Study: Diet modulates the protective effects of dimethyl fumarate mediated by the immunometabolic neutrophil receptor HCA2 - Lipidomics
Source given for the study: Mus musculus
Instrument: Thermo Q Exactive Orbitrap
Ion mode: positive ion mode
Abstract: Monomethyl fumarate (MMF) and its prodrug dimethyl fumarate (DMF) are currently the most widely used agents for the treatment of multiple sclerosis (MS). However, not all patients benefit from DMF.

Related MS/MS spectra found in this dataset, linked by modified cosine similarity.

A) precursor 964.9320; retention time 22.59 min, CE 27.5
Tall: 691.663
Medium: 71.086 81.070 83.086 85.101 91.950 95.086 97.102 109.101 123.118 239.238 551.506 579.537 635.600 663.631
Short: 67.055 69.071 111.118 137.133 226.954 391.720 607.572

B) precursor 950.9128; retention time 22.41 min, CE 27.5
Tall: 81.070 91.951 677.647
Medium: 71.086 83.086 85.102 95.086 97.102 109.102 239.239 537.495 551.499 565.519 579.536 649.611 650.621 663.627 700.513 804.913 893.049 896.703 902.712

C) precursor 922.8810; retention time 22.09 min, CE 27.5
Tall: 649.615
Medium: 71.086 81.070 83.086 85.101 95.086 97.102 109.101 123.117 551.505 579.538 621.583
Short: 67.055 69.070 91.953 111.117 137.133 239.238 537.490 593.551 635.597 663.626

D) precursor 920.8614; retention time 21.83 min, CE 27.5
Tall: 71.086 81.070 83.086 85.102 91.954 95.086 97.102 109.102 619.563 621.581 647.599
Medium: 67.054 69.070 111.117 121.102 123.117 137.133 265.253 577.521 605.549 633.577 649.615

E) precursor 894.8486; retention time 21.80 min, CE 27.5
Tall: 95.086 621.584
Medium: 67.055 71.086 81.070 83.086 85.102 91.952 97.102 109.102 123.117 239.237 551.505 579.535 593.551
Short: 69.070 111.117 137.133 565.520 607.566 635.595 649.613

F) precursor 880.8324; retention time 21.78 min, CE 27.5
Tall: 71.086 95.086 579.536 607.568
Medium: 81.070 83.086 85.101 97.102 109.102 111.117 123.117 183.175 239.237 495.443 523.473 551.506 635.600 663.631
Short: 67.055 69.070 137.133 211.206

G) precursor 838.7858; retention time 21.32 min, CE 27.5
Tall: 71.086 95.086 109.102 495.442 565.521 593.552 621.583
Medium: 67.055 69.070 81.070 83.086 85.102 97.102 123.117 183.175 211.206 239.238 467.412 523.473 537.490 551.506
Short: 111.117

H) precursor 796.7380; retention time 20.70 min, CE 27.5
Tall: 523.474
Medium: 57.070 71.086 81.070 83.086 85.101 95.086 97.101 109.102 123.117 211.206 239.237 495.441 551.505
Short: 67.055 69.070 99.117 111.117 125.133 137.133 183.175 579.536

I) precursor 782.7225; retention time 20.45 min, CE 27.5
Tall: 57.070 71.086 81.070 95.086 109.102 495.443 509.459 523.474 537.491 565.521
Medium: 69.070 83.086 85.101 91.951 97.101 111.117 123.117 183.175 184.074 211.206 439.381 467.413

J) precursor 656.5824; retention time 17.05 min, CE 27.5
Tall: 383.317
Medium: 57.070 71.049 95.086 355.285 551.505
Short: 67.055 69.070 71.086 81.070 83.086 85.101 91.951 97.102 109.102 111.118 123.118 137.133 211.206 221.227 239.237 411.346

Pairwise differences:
C vs E: delta m/z 28.032, +C2H4
C vs G: delta m/z 84.095, +C6H12
C vs F: delta m/z 42.049, +C3H6
A vs C: delta m/z 42.051, +C3H6
B vs C: delta m/z 28.032, +C2H4
E vs H: delta m/z 98.111, +C7H14
D vs E: delta m/z 26.013, +C2H2
G vs I: delta m/z 56.063, +C4H8
H vs J: delta m/z 140.156, +C10H20

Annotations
C: Lipid: TG 55:0 (C58H112O6, [M+NH4]+).
E: triacylglycerol; TG 53:0; C56H108O6; [M+NH4]+.
G: [M+NH4]+ of TG 49:0, C52H100O6 (rule-based lipid annotation).
F: [M+NH4]+ of TG 52:0, C55H106O6 (rule-based lipid annotation).
A: Tentative composition C61H122NO6+.
B: [M+NH4]+ of TG 57:0, C60H116O6 (rule-based lipid annotation).
H: Lipid: TG 46:0 (C49H94O6, [M+NH4]+).
D: [M+NH4]+ of TG 55:1, C58H110O6 (rule-based lipid annotation).
I: triacylglycerol; TG 45:0; C48H92O6; [M+NH4]+.
J: Ion C39H78NO6+, likely [M+NH4]+ of C39H74O6; structure open.
